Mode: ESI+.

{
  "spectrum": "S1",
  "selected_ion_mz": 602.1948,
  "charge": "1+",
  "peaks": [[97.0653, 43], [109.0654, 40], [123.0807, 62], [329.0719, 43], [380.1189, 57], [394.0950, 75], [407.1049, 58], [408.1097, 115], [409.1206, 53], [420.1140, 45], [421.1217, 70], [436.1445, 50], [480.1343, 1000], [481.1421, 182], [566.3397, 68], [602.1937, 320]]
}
No confident match or formula. tR 471 s.

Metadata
Source given for the study: environmental samples
Instrument: Q Exactive
Method: positive mode
Material: seawater dissolved organic matter
Extract: PPL solid-phase extraction
Data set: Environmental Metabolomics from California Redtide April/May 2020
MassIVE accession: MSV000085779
